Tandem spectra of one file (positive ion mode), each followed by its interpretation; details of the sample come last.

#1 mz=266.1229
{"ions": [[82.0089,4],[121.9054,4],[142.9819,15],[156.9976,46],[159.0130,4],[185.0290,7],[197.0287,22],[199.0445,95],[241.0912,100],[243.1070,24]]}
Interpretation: No annotation. Elutes at 3.2 min.

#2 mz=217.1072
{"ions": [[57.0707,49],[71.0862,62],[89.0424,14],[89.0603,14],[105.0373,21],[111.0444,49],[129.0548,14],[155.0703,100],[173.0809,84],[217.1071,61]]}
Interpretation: Ion C10H17O5+, likely [M+H]+ of C10H16O5; structure open. Elutes at 3.4 min.
Annotated peaks: 57.0707: C4H9+ | 71.0862: C5H11+ | 89.0603: C4H9O2+ | 111.0444: C6H7O2+ | 129.0548: C6H9O3+ (C4H8O2 lost) | 155.0703: C8H11O3+ (C2H6O2 lost) | 173.0809: C8H13O4+ (C2H4O lost) | 217.1071: precursor

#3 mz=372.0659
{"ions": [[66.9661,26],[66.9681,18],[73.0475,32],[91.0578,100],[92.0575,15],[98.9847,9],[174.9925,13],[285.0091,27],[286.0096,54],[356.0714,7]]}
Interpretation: Unknown. Elutes at 3.6 min.

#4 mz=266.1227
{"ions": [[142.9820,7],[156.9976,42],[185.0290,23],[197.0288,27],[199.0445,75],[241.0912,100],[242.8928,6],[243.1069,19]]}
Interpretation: No confident match or formula. Elutes at 3.7 min.

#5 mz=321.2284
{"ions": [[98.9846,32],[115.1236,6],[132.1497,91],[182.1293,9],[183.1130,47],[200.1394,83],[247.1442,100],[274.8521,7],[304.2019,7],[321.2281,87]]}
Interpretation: Best formula C17H28N4O2 as [M+H]+; not identified further. Elutes at 4.1 min.
Annotated peaks: 115.1236: C6H15N2+ | 132.1497: C6H18N3+ | 182.1293: C9H16N3O+ | 183.1130: C9H15N2O2+ | 200.1394: C9H18N3O2+ | 247.1442: C14H19N2O2+ (C3H10N2 lost) | 304.2019: C17H26N3O2+ (NH3 lost) | 321.2281: precursor

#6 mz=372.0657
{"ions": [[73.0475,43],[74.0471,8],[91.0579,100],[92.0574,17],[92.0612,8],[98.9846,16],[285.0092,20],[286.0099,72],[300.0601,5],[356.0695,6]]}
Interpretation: No confident match or formula. Elutes at 4.1 min.

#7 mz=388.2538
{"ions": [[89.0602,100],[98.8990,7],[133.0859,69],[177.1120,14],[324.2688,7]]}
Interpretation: Octaethylene glycol, OCCOCCOCCOCCOCCOCCOCCOCCO or a close isomer (C16H34O9, [M+NH4]+). Class: Organooxygen compounds. Elutes at 4.6 min.
Annotated peaks: 89.0602: C4H9O2+ | 133.0859: C6H13O3+ | 177.1120: C8H17O4+
Structure candidates for C16H34O9 [M+NH4]+, most likely first: Octaethylene glycol, OCCOCCOCCOCCOCCOCCOCCOCCO: 0.45 | something else: 0.55

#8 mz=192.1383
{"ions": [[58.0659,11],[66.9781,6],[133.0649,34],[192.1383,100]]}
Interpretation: Ion formula C12H18NO+; adduct and structure open. Elutes at 4.7 min.
Annotated peaks: 58.0659: C3H8N+ | 133.0649: C9H9O+ (C3H9N lost) | 192.1383: precursor
Structure candidates for C12H18NO [M]+, most likely first: (4-acetylphenyl)methyl-trimethylazanium, CC(=O)c1ccc(C[N+](C)(C)C)cc1: 0.30 | something else: 0.70

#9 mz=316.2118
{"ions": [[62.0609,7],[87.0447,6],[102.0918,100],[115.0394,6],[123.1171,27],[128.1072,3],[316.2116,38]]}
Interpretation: Ion C16H30NO5+, likely [M+H]+ of C16H29NO5; structure open. Class: Fatty Acyls. Elutes at 4.8 min.
Annotated peaks: 62.0609: C2H8NO+ | 87.0447: C4H7O2+ | 102.0918: C5H12NO+ | 115.0394: C5H7O3+ | 123.1171: C9H15+ | 316.2116: precursor
Structure candidates for C16H29NO5 [M+H]+, most likely first: COC(=O)CCC(=O)OCCN1C(C)(C)CC(O)CC1(C)C: 0.11 | CC1(C)CC(OC(=O)CCCC(=O)O)CC(C)(C)N1CCO (in silico): 0.03 | COC(=O)CCC(=O)OC1CC(C)(C)N(CCO)C(C)(C)C1 (in silico): 0.03 | something else: 0.83

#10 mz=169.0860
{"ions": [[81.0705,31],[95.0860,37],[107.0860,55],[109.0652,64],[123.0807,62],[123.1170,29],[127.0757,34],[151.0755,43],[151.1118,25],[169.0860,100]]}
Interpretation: Ion formula C9H13O3+; adduct and structure open. Elutes at 4.9 min.
Annotated peaks: 81.0705: C6H9+ (C3H4O3 lost) | 95.0860: C7H11+ (C2H2O3 lost) | 107.0860: C8H11+ (CH2O3 lost) | 109.0652: C7H9O+ (C2H4O2 lost) | 123.0807: C8H11O+ (CH2O2 lost) | 127.0757: C7H11O2+ (C2H2O lost) | 151.0755: C9H11O2+ (H2O lost) | 169.0860: precursor
Structure candidates for C9H12O3 [M+H]+, most likely first: 3-methyl-2-(3-oxobutyl)-2H-furan-5-one, CC(=O)CCC1OC(=O)C=C1C: 0.18 | Epoxyoxophorone, CC1(C)CC(=O)C2OC2(C)C1=O: 0.04 | 2-(3-oxobutyl)cyclopentane-1,3-dione, CC(=O)CCC1C(=O)CCC1=O: 0.03 | CC(=O)CCC1=C(C)COC1=O (in silico): 0.03 | something else: 0.72

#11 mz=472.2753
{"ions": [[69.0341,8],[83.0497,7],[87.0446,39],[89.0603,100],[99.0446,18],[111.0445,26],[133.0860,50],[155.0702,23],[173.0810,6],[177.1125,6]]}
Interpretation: Ion C20H42NO11+, likely [M+NH4]+ of C20H38O11; structure open. Elutes at 5.0 min.
Annotated peaks: 69.0341: C4H5O+ | 83.0497: C5H7O+ | 87.0446: C4H7O2+ | 89.0603: C4H9O2+ | 99.0446: C5H7O2+ | 111.0445: C6H7O2+ | 133.0860: C6H13O3+ | 155.0702: C8H11O3+ | 173.0810: C8H13O4+ | 177.1125: C8H17O4+

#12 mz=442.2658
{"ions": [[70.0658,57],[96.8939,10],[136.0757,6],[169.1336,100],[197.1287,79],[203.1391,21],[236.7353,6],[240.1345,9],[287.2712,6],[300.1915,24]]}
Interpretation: Ion C20H36N5O6+, likely [M+H]+ of C20H35N5O6; structure open. Class: Polypeptides. Elutes at 5.0 min.
Annotated peaks: 70.0658: C4H8N+ | 136.0757: C8H10NO+ | 169.1336: C9H17N2O+ | 197.1287: C10H17N2O2+ | 203.1391: C9H19N2O3+ | 240.1345: C11H18N3O3+

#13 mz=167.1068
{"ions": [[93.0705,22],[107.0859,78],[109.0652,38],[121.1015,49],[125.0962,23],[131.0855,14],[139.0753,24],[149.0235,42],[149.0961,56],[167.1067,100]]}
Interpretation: Ion formula C10H15O2+; adduct and structure open. Elutes at 5.0 min.
Annotated peaks: 93.0705: C7H9+ (C3H6O2 lost) | 107.0859: C8H11+ (C2H4O2 lost) | 109.0652: C7H9O+ (C3H6O lost) | 121.1015: C9H13+ (CH2O2 lost) | 125.0962: C8H13O+ (C2H2O lost) | 131.0855: C10H11+ (2 H2O lost) | 139.0753: C8H11O2+ (C2H4 lost) | 149.0961: C10H13O+ (H2O lost) | 167.1067: precursor

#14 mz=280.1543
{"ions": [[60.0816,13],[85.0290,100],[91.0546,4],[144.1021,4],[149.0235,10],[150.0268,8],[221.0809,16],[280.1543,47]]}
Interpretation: [M]+, C15H22NO4, C[N+](C)(C)CC(CC(=O)O)OC(=O)Cc1ccccc1, Phenylacetyl-carnitine [level 2] Regioisomers cannot be ruled out by MS2. Elutes at 5.1 min.
Annotated peaks: 60.0816: C3H10N+ protonated trimethylamine | 85.0290: C4H5O2+ acylcarnitine marker | 91.0546: C7H7+ benzyl/tropylium | 144.1021: C7H14NO2+ | 221.0809: C12H13O4+ from *CC(CC(=O)O)OC(=O)Cc1ccccc1 | 280.1543: precursor

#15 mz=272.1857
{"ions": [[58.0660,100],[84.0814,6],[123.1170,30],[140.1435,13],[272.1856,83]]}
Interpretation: Ion C14H26NO4+, likely [M+H]+ of C14H25NO4; structure open. Class: Fatty Acyls. Elutes at 5.1 min.
Annotated peaks: 58.0660: C3H8N+ | 84.0814: C5H10N+ | 123.1170: C9H15+ | 140.1435: C9H18N+ | 272.1856: precursor
Structure candidates for C14H25NO4 [M+H]+, most likely first: COC(=O)CCC(=O)OC1CC(C)(C)NC(C)(C)C1: 0.25 | CC1(C)CC(OC(=O)CCCC(=O)O)CC(C)(C)N1: 0.23 | CC(CC(=O)OC1CC(C)(C)NC(C)(C)C1)C(=O)O: 0.04 | something else: 0.48

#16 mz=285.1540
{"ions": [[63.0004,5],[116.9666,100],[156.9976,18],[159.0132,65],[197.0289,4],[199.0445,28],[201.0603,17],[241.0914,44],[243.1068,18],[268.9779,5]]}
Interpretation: Unassigned. Elutes at 5.2 min.

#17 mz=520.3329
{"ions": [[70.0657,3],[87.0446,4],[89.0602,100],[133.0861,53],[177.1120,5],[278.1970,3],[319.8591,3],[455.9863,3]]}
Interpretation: [M+NH4]+ of C22H46O12: undecaethylene glycol, OCCOCCOCCOCCOCCOCCOCCOCCOCCOCCOCCO. Class: Organooxygen compounds. Elutes at 5.2 min.
Annotated peaks: 87.0446: C4H7O2+ | 89.0602: C4H9O2+ from *CCOCCO | 133.0861: C6H13O3+ from *CCOCCOCCO | 177.1120: C8H17O4+ from *CCOCCOCCOCCO
Structure candidates for C22H46O12 [M+NH4]+, most likely first: undecaethylene glycol, OCCOCCOCCOCCOCCOCCOCCOCCOCCOCCOCCO: 0.94 | something else: 0.06

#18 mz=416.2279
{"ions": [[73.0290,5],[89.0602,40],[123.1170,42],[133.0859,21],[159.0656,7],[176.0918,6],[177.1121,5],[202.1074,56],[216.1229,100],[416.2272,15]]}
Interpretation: Ion C20H34NO8+, likely [M+H]+ of C20H33NO8; structure open. Elutes at 5.2 min.
Annotated peaks: 73.0290: C3H5O2+ | 89.0602: C4H9O2+ | 123.1170: C9H15+ | 133.0859: C6H13O3+ | 159.0656: C7H11O4+ | 176.0918: C7H14NO4+ | 177.1121: C8H17O4+ | 202.1074: C9H16NO4+ | 216.1229: C10H18NO4+ | 416.2272: precursor

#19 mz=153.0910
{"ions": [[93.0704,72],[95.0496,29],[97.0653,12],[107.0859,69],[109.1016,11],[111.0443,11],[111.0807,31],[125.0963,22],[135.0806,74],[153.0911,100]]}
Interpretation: Ion formula C9H13O2+; adduct and structure open. Elutes at 5.3 min.
Annotated peaks: 93.0704: C7H9+ (C2H4O2 lost) | 95.0496: C6H7O+ (C3H6O lost) | 97.0653: C6H9O+ (C3H4O lost) | 107.0859: C8H11+ (CH2O2 lost) | 109.1016: C8H13+ (CO2 lost) | 111.0443: C6H7O2+ (C3H6 lost) | 111.0807: C7H11O+ (C2H2O lost) | 125.0963: C8H13O+ (CO lost) | 135.0806: C9H11O+ (H2O lost) | 153.0911: precursor

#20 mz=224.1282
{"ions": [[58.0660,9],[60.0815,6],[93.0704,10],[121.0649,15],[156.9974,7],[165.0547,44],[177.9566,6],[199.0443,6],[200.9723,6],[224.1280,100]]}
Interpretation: Ion formula C12H18NO3+; adduct and structure open. Elutes at 5.4 min.
Annotated peaks: 58.0660: C3H8N+ | 60.0815: C3H10N+ | 93.0704: C7H9+ | 121.0649: C8H9O+ | 165.0547: C9H9O3+ (C3H9N lost) | 224.1280: precursor

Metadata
Source given for the study: Bathymodiolus antarcticus|1684310
MS platform: Q Exactive
Preparation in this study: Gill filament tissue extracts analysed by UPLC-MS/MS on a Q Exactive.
Study design: Spatial metabolomics of deep-sea mussel gill tissue hosting intracellular symbiotic bacteria. The UPLC-MS/MS assay profiles gill filament extracts from several Bathymodiolus and related mussel species, alongside blanks.
Material: gill filament
Title: MetaboLights MTBLS746 - GNPS Spatial metabolomics of in situ, host-microbe interactions (UPLC-MS/MS assay)
